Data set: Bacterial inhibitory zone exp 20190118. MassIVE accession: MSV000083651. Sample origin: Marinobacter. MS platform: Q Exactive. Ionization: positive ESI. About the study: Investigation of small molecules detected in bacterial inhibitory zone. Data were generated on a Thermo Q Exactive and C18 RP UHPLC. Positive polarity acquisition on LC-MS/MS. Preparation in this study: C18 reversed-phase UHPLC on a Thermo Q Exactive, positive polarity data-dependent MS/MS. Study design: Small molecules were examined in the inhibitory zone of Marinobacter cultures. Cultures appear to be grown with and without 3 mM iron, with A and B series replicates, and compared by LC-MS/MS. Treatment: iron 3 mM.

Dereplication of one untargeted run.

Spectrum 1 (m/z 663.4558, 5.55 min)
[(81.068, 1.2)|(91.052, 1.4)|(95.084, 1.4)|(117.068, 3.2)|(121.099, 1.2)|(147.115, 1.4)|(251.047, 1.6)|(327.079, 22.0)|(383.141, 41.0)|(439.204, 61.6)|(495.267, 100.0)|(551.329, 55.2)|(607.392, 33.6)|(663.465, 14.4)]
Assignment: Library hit: Tris(2,4-di-tert-butylphenyl)phosphate; C42H63O4P; [M+H]+; c1cc(C(C)(C)C)cc(C(C)(C)C)c1OP(=O)(Oc1ccc(C(C)(C)C)cc1C(C)(C)C)Oc1ccc(C(C)(C)C)cc1C(C)(C)C.
Peak assignments: 607.392: C38H56O4P+ (C4H8 lost) | 551.329: C34H48O4P+ | 495.267: C30H40O4P+ | 439.204: C26H32O4P+ | 383.141: C22H24O4P+

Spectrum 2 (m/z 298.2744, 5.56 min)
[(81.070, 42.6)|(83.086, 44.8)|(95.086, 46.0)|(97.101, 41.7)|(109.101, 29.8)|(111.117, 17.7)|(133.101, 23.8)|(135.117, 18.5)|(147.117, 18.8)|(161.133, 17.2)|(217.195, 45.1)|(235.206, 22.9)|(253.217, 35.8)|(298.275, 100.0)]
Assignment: Composition C18H36NO2+; not identified further. Estimated probability 1.00.
Peak assignments: 298.275: C18H36NO2+ precursor | 253.217: C16H29O2+ (C2H7N lost) | 235.206: C16H27O+ (C2H9NO lost) | 217.195: C16H25+ (C2H11NO2 lost) | 161.133: C12H17+ | 147.117: C11H15+ | 135.117: C10H15+ | 133.101: C10H13+ | 111.117: C8H15+ | 109.101: C8H13+ | 97.101: C7H13+ | 95.086: C7H11+ | 83.086: C6H11+ | 81.070: C6H9+

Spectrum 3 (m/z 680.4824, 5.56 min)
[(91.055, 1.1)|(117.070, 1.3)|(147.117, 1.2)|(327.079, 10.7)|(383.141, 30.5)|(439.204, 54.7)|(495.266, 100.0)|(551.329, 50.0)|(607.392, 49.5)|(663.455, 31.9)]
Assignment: Tris(2,4-di-tert-butylphenyl)phosphate, CC(C)(C)c1ccc(OP(=O)(Oc2ccc(C(C)(C)C)cc2C(C)(C)C)Oc2ccc(C(C)(C)C)cc2C(C)(C)C)c(C(C)(C)C)c1 or a close isomer (C42H63O4P, [M+NH4]+). Estimated probability 0.92.
Possible structures for C42H63O4P [M+NH4]+ (probability): Tris(2,4-di-tert-butylphenyl)phosphate, CC(C)(C)c1ccc(OP(=O)(Oc2ccc(C(C)(C)C)cc2C(C)(C)C)Oc2ccc(C(C)(C)C)cc2C(C)(C)C)c(C(C)(C)C)c1 0.50 | not listed 0.50
Peak assignments: 663.455: C42H64O4P+ (NH3 lost) | 607.392: C38H56O4P+ (C4H11N lost) | 551.329: C34H48O4P+ | 495.266: C30H40O4P+ | 439.204: C26H32O4P+ | 383.141: C22H24O4P+

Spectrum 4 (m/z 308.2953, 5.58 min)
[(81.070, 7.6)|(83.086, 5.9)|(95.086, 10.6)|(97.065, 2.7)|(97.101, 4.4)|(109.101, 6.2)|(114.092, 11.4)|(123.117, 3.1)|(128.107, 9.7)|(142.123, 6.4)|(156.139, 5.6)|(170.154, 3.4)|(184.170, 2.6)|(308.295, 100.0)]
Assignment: Composition C20H38NO+; not identified further. Class: Fatty Acyls. Estimated probability 0.99.
Peak assignments: 308.295: C20H38NO+ precursor | 184.170: C11H22NO+ | 170.154: C10H20NO+ | 156.139: C9H18NO+ | 142.123: C8H16NO+ | 128.107: C7H14NO+ | 123.117: C9H15+ | 114.092: C6H12NO+ | 109.101: C8H13+ | 97.101: C7H13+ | 97.065: C6H9O+ | 95.086: C7H11+ | 83.086: C6H11+ | 81.070: C6H9+

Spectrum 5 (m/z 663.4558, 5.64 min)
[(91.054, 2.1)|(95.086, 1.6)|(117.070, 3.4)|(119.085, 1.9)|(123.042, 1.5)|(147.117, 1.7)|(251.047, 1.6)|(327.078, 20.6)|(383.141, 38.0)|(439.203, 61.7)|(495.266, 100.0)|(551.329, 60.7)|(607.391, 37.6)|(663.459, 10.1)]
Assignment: Level 2: Tris(2,4-di-tert-butylphenyl)phosphate | C42H63O4P | [M+H]+ | CC(C)(C)c1ccc(OP(=O)(Oc2ccc(C(C)(C)C)cc2C(C)(C)C)Oc2ccc(C(C)(C)C)cc2C(C)(C)C)c(C(C)(C)C)c1 Stereochemistry is not determined.
Peak assignments: 663.459: C42H64O4P+ precursor | 607.391: C38H56O4P+ (C4H8 lost) | 551.329: C34H48O4P+ | 495.266: C30H40O4P+ | 439.203: C26H32O4P+ | 383.141: C22H24O4P+

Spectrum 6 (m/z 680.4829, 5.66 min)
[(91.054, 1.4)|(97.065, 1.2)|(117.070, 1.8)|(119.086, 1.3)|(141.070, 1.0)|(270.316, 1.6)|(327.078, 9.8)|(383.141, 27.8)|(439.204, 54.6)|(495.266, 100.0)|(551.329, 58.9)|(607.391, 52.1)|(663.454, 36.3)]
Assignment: Tris(2,4-di-tert-butylphenyl)phosphate, CC(C)(C)c1ccc(OP(=O)(Oc2ccc(C(C)(C)C)cc2C(C)(C)C)Oc2ccc(C(C)(C)C)cc2C(C)(C)C)c(C(C)(C)C)c1 or a close isomer (C42H63O4P, [M+NH4]+). Class: Organic phosphoric acids and derivatives. Estimated probability 0.92.
Possible structures for C42H63O4P [M+NH4]+ (probability): Tris(2,4-di-tert-butylphenyl)phosphate, CC(C)(C)c1ccc(OP(=O)(Oc2ccc(C(C)(C)C)cc2C(C)(C)C)Oc2ccc(C(C)(C)C)cc2C(C)(C)C)c(C(C)(C)C)c1 0.50 | not listed 0.50
Peak assignments: 663.454: C42H64O4P+ (NH3 lost) | 607.391: C38H56O4P+ (C4H11N lost) | 551.329: C34H48O4P+ | 495.266: C30H40O4P+ | 439.204: C26H32O4P+ | 383.141: C22H24O4P+

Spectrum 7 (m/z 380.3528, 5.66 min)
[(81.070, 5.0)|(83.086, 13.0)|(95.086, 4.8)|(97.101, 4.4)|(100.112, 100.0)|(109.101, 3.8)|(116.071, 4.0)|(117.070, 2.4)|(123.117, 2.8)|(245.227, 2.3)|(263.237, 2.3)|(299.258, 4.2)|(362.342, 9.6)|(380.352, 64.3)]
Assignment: Composition C24H46NO2+; not identified further. Estimated probability 0.99.
Peak assignments: 380.352: C24H46NO2+ precursor | 362.342: C24H44NO+ (H2O lost) | 116.071: C5H10NO2+ | 100.112: C6H14N+ | 97.101: C7H13+ | 95.086: C7H11+ | 83.086: C6H11+ | 81.070: C6H9+

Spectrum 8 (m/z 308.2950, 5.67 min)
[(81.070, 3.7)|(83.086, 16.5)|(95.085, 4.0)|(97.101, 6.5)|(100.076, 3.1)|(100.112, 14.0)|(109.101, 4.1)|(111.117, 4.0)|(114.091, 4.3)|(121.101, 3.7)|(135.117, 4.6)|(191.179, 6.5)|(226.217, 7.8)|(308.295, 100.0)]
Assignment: Composition C20H38NO+; not identified further. Estimated probability 1.00.
Peak assignments: 308.295: C20H38NO+ precursor | 226.217: C14H28NO+ (C6H10 lost) | 191.179: C14H23+ | 135.117: C10H15+ | 121.101: C9H13+ | 114.091: C6H12NO+ | 111.117: C8H15+ | 109.101: C8H13+ | 100.112: C6H14N+ | 100.076: C5H10NO+ | 97.101: C7H13+ | 95.085: C7H11+ | 83.086: C6H11+ | 81.070: C6H9+

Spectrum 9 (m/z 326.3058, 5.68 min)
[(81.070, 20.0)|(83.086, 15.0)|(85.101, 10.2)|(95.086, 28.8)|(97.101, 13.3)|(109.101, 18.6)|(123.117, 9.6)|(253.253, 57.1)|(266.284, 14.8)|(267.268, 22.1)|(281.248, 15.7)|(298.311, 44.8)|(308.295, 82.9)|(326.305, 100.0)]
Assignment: C20H40NO2+; most likely C20H39NO2 as [M+H]+. No structure assigned. Estimated probability 0.86.
Peak assignments: 326.305: C20H40NO2+ precursor | 308.295: C20H38NO+ (H2O lost) | 298.311: C19H40NO+ (CO lost) | 281.248: C18H33O2+ (C2H7N lost) | 267.268: C18H35O+ (C2H5NO lost) | 266.284: C18H36N+ (C2H4O2 lost) | 253.253: C17H33O+ (C3H7NO lost) | 123.117: C9H15+ | 109.101: C8H13+ | 97.101: C7H13+ | 95.086: C7H11+ | 85.101: C6H13+ | 83.086: C6H11+ | 81.070: C6H9+

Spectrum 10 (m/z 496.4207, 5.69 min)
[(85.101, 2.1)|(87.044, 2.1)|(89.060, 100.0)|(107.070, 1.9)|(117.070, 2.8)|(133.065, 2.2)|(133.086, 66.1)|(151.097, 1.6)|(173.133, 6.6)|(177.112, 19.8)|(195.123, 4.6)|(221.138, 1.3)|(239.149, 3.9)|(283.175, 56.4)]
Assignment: C26H58NO7+; most likely C26H54O7 as [M+NH4]+. No structure assigned. Class: Organooxygen compounds. Estimated probability 0.92.
Possible structures for C26H54O7 [M+NH4]+ (probability): 3,6,9,12,15,18-Hexaoxadotriacontan-1-ol, CCCCCCCCCCCCCCOCCOCCOCCOCCOCCOCCO 0.30 | CCCCCCCCCCCCC(C)OCCOCCOCCOCCOCCOCCO (in silico) 0.07 | not listed 0.63
Peak assignments: 283.175: C12H27O7+ | 195.123: C8H19O5+ | 173.133: C13H17+

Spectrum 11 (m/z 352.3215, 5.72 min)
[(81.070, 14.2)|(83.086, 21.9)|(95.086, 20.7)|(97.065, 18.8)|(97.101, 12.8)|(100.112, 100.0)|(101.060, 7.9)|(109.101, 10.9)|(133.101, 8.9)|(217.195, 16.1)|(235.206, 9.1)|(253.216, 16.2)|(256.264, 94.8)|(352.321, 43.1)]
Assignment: C22H42NO2+; most likely C22H41NO2 as [M+H]+. No structure assigned. Estimated probability 0.85.
Peak assignments: 352.321: C22H42NO2+ precursor | 256.264: C16H34NO+ (C6H8O lost) | 253.216: C16H29O2+ (C6H13N lost) | 235.206: C16H27O+ | 133.101: C10H13+ | 109.101: C8H13+ | 101.060: C5H9O2+ | 100.112: C6H14N+ | 97.101: C7H13+ | 97.065: C6H9O+ | 95.086: C7H11+ | 83.086: C6H11+ | 81.070: C6H9+

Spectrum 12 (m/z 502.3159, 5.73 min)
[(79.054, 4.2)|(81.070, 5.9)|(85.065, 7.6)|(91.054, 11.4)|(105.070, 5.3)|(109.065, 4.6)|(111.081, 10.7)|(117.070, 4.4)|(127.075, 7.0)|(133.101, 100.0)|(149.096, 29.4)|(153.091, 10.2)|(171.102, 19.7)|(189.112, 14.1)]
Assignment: Level 3: C29H40O6 | [M+NH4]+ | CCCc1ccc(C2OC(C(O)CO)C3OC(c4ccc(CCC)cc4)OC(CCC)C3O2)cc1 or isomer. Class: Benzenoids / Benzene and substituted derivatives.
Peak assignments: 189.112: C9H17O4+ | 171.102: C9H15O3+ | 153.091: C9H13O2+ | 149.096: C10H13O+ | 133.101: C10H13+ | 109.065: C7H9O+ | 105.070: C8H9+ | 91.054: C7H7+ | 85.065: C5H9O+ | 79.054: C6H7+

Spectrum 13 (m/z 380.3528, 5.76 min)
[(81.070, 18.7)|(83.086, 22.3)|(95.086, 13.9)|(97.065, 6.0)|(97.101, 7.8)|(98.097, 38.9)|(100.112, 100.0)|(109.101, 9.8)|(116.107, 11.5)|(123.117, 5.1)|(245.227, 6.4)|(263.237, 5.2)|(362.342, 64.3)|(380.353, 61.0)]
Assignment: Composition C24H46NO2+; not identified further. Class: Fatty Acyls. Estimated probability 0.99.
Peak assignments: 380.353: C24H46NO2+ precursor | 362.342: C24H44NO+ (H2O lost) | 263.237: C18H31O+ | 123.117: C9H15+ | 116.107: C6H14NO+ | 109.101: C8H13+ | 100.112: C6H14N+ | 98.097: C6H12N+ | 97.101: C7H13+ | 97.065: C6H9O+ | 95.086: C7H11+ | 83.086: C6H11+ | 81.070: C6H9+

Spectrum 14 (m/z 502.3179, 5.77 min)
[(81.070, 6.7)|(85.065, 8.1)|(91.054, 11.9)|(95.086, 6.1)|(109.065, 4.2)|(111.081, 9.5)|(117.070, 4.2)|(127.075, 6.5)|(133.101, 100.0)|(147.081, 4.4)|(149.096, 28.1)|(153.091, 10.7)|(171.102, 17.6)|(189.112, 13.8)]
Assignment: C29H40O6, [M+NH4]+: CCCc1ccc(C2OC(C(O)CO)C3OC(c4ccc(CCC)cc4)OC(CCC)C3O2)cc1 or an isomer (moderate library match). Compound class: Benzene and substituted derivatives.
Peak assignments: 189.112: C9H17O4+ | 171.102: C9H15O3+ | 153.091: C9H13O2+ | 149.096: C10H13O+ | 147.081: C10H11O+ | 133.101: C10H13+ | 109.065: C7H9O+ | 91.054: C7H7+ | 85.065: C5H9O+

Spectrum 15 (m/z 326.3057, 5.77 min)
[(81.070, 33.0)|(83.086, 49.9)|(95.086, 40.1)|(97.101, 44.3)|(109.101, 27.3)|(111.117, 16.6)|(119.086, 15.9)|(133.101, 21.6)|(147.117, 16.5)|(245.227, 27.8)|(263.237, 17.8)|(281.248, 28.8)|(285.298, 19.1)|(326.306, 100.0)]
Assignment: C20H40NO2+; most likely C20H39NO2 as [M+H]+. No structure assigned. Estimated probability 0.87.
Peak assignments: 326.306: C20H40NO2+ precursor | 281.248: C18H33O2+ (C2H7N lost) | 263.237: C18H31O+ (C2H9NO lost) | 245.227: C18H29+ (C2H11NO2 lost) | 147.117: C11H15+ | 133.101: C10H13+ | 119.086: C9H11+ | 111.117: C8H15+ | 109.101: C8H13+ | 97.101: C7H13+ | 95.086: C7H11+ | 83.086: C6H11+ | 81.070: C6H9+

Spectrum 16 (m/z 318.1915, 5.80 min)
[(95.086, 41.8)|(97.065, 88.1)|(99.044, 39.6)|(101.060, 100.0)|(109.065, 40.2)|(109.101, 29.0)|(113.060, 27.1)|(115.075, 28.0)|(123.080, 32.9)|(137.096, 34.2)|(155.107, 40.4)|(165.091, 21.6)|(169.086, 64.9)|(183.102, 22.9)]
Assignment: C15H28NO6+; most likely C15H24O6 as [M+NH4]+. No structure assigned. Estimated probability 0.93.
Peak assignments: 183.102: C10H15O3+ | 169.086: C9H13O3+ | 165.091: C10H13O2+ | 155.107: C9H15O2+ | 137.096: C9H13O+ | 115.075: C6H11O2+ | 113.060: C6H9O2+ | 109.101: C8H13+ | 109.065: C7H9O+ | 101.060: C5H9O2+ | 99.044: C5H7O2+ | 97.065: C6H9O+ | 95.086: C7H11+

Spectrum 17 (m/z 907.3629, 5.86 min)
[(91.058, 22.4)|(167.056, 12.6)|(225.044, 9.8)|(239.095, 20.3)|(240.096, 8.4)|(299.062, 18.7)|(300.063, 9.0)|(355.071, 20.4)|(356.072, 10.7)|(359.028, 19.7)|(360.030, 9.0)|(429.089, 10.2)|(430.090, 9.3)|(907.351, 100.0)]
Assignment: Unassigned.

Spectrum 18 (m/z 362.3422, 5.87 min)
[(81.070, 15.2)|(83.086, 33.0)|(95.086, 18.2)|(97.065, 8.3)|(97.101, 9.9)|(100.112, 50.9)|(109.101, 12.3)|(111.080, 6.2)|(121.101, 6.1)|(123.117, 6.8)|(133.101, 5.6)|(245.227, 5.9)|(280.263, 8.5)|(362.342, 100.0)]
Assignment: Composition C24H44NO+; not identified further. Estimated probability 1.00.
Peak assignments: 362.342: C24H44NO+ precursor | 280.263: C18H34NO+ (C6H10 lost) | 245.227: C18H29+ | 133.101: C10H13+ | 123.117: C9H15+ | 121.101: C9H13+ | 111.080: C7H11O+ | 109.101: C8H13+ | 100.112: C6H14N+ | 97.101: C7H13+ | 97.065: C6H9O+ | 95.086: C7H11+ | 83.086: C6H11+ | 81.070: C6H9+

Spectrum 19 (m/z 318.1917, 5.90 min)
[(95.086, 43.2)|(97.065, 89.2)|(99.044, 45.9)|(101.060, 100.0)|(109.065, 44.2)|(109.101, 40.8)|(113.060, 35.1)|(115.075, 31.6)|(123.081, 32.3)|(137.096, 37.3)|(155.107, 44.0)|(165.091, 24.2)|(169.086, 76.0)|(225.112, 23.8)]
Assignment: C15H28NO6+; most likely C15H24O6 as [M+NH4]+. No structure assigned. Estimated probability 0.93.
Peak assignments: 225.112: C12H17O4+ (C3H11NO2 lost) | 169.086: C9H13O3+ | 165.091: C10H13O2+ | 155.107: C9H15O2+ | 137.096: C9H13O+ | 115.075: C6H11O2+ | 113.060: C6H9O2+ | 109.101: C8H13+ | 109.065: C7H9O+ | 101.060: C5H9O2+ | 99.044: C5H7O2+ | 97.065: C6H9O+ | 95.086: C7H11+

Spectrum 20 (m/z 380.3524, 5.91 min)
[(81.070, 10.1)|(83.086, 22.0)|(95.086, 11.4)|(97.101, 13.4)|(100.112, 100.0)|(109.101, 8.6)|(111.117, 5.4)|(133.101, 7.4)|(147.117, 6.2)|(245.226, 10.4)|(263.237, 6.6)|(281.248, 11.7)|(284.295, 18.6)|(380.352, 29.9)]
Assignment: Best ion formula, uncertain: C24H46NO2+. Estimated probability 0.88.
Peak assignments: 380.352: C24H46NO2+ precursor | 284.295: C18H38NO+ (C6H8O lost) | 281.248: C18H33O2+ (C6H13N lost) | 263.237: C18H31O+ | 147.117: C11H15+ | 133.101: C10H13+ | 111.117: C8H15+ | 109.101: C8H13+ | 100.112: C6H14N+ | 97.101: C7H13+ | 95.086: C7H11+ | 83.086: C6H11+ | 81.070: C6H9+

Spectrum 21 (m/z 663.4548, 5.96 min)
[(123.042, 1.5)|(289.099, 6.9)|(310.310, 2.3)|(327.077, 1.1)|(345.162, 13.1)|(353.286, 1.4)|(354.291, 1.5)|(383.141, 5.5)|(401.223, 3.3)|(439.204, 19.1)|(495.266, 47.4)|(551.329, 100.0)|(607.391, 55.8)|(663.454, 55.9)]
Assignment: [M+H]+ of Tris(2,4-di-tert-butylphenyl)phosphate (C42H63O4P); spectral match. CC(C)(C)c1ccc(OP(=O)(Oc2ccc(C(C)(C)C)cc2C(C)(C)C)Oc2ccc(C(C)(C)C)cc2C(C)(C)C)c(C(C)(C)C)c1 Stereochemistry is not determined. Class: Organic acids and derivatives > Organic phosphoric acids and derivatives.
Peak assignments: 663.454: C42H64O4P+ precursor | 607.391: C38H56O4P+ (C4H8 lost) | 551.329: C34H48O4P+ | 495.266: C30H40O4P+ | 439.204: C26H32O4P+ | 383.141: C22H24O4P+

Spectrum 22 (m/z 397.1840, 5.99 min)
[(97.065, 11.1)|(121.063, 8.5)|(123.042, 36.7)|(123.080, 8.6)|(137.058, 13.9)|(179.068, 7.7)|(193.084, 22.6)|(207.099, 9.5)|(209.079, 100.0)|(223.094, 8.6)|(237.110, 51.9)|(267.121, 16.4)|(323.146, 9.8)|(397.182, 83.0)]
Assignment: C18H30NaO8+; most likely C18H30O8 as [M+Na]+. No structure assigned. Estimated probability 0.90.
Peak assignments: 397.182: C18H30NaO8+ precursor | 323.146: C15H24NaO6+ (C3H6O2 lost) | 267.121: C12H20NaO5+ | 237.110: C11H18NaO4+ | 223.094: C10H16NaO4+ | 209.079: C9H14NaO4+ | 207.099: C10H16NaO3+ | 193.084: C9H14NaO3+ | 179.068: C8H12NaO3+ | 137.058: C6H10NaO2+ | 123.042: C5H8NaO2+ | 121.063: C6H10NaO+ | 97.065: C6H9O+

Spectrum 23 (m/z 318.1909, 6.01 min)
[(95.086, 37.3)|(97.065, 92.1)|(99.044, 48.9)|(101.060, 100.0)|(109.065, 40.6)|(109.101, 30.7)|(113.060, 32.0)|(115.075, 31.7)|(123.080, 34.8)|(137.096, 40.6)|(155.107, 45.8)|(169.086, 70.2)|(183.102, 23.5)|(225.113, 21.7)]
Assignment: C15H28NO6+; most likely C15H24O6 as [M+NH4]+. No structure assigned. Estimated probability 0.93.
Peak assignments: 225.113: C12H17O4+ (C3H11NO2 lost) | 183.102: C10H15O3+ | 169.086: C9H13O3+ | 155.107: C9H15O2+ | 137.096: C9H13O+ | 115.075: C6H11O2+ | 113.060: C6H9O2+ | 109.101: C8H13+ | 109.065: C7H9O+ | 101.060: C5H9O2+ | 99.044: C5H7O2+ | 97.065: C6H9O+ | 95.086: C7H11+

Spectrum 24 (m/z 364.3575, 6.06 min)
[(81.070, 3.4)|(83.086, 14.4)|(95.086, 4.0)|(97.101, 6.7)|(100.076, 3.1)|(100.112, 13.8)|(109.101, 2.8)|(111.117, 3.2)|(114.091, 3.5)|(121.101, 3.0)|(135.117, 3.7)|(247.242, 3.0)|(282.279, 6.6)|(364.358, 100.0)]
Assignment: Composition C24H46NO+; not identified further. Estimated probability 0.97.
Peak assignments: 364.358: C24H46NO+ precursor | 282.279: C18H36NO+ (C6H10 lost) | 247.242: C18H31+ | 135.117: C10H15+ | 121.101: C9H13+ | 114.091: C6H12NO+ | 111.117: C8H15+ | 109.101: C8H13+ | 100.112: C6H14N+ | 100.076: C5H10NO+ | 97.101: C7H13+ | 95.086: C7H11+ | 83.086: C6H11+ | 81.070: C6H9+

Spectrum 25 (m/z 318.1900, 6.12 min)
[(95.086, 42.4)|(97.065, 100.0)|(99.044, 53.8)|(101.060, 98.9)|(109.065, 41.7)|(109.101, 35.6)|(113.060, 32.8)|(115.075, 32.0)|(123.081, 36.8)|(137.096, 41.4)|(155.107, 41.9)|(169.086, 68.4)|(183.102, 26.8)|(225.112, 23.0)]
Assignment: C15H28NO6+; most likely C15H24O6 as [M+NH4]+. No structure assigned. Estimated probability 0.93.
Peak assignments: 225.112: C12H17O4+ (C3H11NO2 lost) | 183.102: C10H15O3+ | 169.086: C9H13O3+ | 155.107: C9H15O2+ | 137.096: C9H13O+ | 115.075: C6H11O2+ | 113.060: C6H9O2+ | 109.101: C8H13+ | 109.065: C7H9O+ | 101.060: C5H9O2+ | 99.044: C5H7O2+ | 97.065: C6H9O+ | 95.086: C7H11+

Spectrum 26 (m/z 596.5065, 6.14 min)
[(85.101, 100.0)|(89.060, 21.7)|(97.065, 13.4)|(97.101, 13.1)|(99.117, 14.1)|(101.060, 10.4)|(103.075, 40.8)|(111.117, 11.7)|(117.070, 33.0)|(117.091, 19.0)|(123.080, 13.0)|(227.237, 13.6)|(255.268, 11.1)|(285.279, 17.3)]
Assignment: C32H70NO8+; most likely C32H66O8 as [M+NH4]+. No structure assigned. Class: Organooxygen compounds. Estimated probability 0.97.
Peak assignments: 285.279: C18H37O2+ | 255.268: C17H35O+ | 227.237: C15H31O+ | 117.091: C6H13O2+ | 117.070: C9H9+ | 111.117: C8H15+ | 103.075: C5H11O2+ | 101.060: C5H9O2+ | 99.117: C7H15+ | 97.101: C7H13+ | 97.065: C6H9O+ | 85.101: C6H13+

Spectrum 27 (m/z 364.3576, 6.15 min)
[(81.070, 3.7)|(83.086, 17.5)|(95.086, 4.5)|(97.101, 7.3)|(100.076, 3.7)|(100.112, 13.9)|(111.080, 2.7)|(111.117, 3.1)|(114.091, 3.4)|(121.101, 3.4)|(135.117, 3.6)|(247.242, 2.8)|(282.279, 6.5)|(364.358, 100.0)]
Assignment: Composition C24H46NO+; not identified further. Estimated probability 0.97.
Peak assignments: 364.358: C24H46NO+ precursor | 282.279: C18H36NO+ (C6H10 lost) | 247.242: C18H31+ | 135.117: C10H15+ | 121.101: C9H13+ | 114.091: C6H12NO+ | 111.117: C8H15+ | 111.080: C7H11O+ | 100.112: C6H14N+ | 100.076: C5H10NO+ | 97.101: C7H13+ | 95.086: C7H11+ | 83.086: C6H11+ | 81.070: C6H9+

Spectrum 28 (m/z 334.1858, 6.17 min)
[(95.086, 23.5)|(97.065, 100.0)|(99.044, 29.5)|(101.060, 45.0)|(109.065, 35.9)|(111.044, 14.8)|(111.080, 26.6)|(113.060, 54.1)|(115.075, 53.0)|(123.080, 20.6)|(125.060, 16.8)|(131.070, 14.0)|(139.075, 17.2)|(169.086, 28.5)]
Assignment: C15H28NO7+; most likely C15H24O7 as [M+NH4]+. No structure assigned. Estimated probability 0.93.
Peak assignments: 169.086: C9H13O3+ | 139.075: C8H11O2+ | 131.070: C6H11O3+ | 125.060: C7H9O2+ | 115.075: C6H11O2+ | 113.060: C6H9O2+ | 111.080: C7H11O+ | 111.044: C6H7O2+ | 109.065: C7H9O+ | 101.060: C5H9O2+ | 99.044: C5H7O2+ | 97.065: C6H9O+ | 95.086: C7H11+

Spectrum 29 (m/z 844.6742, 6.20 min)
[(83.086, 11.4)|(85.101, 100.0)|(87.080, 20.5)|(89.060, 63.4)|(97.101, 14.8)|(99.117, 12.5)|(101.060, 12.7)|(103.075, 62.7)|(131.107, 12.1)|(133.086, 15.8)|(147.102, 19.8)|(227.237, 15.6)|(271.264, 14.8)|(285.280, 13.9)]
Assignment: C44H94NO13+; most likely C44H90O13 as [M+NH4]+. No structure assigned. Estimated probability 0.98.
Peak assignments: 285.280: C18H37O2+ | 271.264: C17H35O2+ | 227.237: C15H31O+ | 147.102: C7H15O3+ | 131.107: C7H15O2+ | 103.075: C5H11O2+ | 101.060: C5H9O2+ | 99.117: C7H15+ | 97.101: C7H13+ | 87.080: C5H11O+ | 85.101: C6H13+ | 83.086: C6H11+

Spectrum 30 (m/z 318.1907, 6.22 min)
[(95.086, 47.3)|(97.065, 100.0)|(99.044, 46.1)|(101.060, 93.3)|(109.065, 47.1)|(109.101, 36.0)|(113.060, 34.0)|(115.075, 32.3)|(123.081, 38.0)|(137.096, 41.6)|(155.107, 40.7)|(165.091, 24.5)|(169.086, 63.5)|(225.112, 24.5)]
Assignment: C15H28NO6+; most likely C15H24O6 as [M+NH4]+. No structure assigned. Estimated probability 0.93.
Peak assignments: 225.112: C12H17O4+ (C3H11NO2 lost) | 169.086: C9H13O3+ | 165.091: C10H13O2+ | 155.107: C9H15O2+ | 137.096: C9H13O+ | 115.075: C6H11O2+ | 113.060: C6H9O2+ | 109.101: C8H13+ | 109.065: C7H9O+ | 101.060: C5H9O2+ | 99.044: C5H7O2+ | 97.065: C6H9O+ | 95.086: C7H11+

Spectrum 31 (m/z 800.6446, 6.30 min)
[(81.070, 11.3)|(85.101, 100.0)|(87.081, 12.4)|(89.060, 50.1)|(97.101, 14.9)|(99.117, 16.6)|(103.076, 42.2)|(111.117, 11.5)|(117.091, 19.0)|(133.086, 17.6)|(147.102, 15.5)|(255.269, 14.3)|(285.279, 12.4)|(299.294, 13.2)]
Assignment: C42H90NO12+; most likely C42H86O12 as [M+NH4]+. No structure assigned. Class: Organooxygen compounds. Estimated probability 0.94.
Peak assignments: 299.294: C19H39O2+ | 285.279: C18H37O2+ | 255.269: C17H35O+ | 147.102: C7H15O3+ | 117.091: C6H13O2+ | 111.117: C8H15+ | 103.076: C5H11O2+ | 99.117: C7H15+ | 97.101: C7H13+ | 87.081: C5H11O+ | 85.101: C6H13+ | 81.070: C6H9+

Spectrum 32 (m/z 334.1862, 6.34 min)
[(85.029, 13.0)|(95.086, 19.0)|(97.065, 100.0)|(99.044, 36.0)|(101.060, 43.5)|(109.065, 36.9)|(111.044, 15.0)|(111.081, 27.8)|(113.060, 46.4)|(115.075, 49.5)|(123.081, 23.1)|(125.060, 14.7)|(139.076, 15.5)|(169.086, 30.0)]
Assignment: C15H28NO7+; most likely C15H24O7 as [M+NH4]+. No structure assigned. Estimated probability 0.93.
Peak assignments: 169.086: C9H13O3+ | 139.076: C8H11O2+ | 125.060: C7H9O2+ | 115.075: C6H11O2+ | 113.060: C6H9O2+ | 111.081: C7H11O+ | 111.044: C6H7O2+ | 109.065: C7H9O+ | 101.060: C5H9O2+ | 99.044: C5H7O2+ | 97.065: C6H9O+ | 95.086: C7H11+ | 85.029: C4H5O2+

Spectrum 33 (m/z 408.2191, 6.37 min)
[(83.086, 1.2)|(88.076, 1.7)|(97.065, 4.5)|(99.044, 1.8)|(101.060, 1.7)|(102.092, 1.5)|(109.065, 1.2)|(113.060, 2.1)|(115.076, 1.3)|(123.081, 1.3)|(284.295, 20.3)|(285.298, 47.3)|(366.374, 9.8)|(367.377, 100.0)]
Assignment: No annotation.
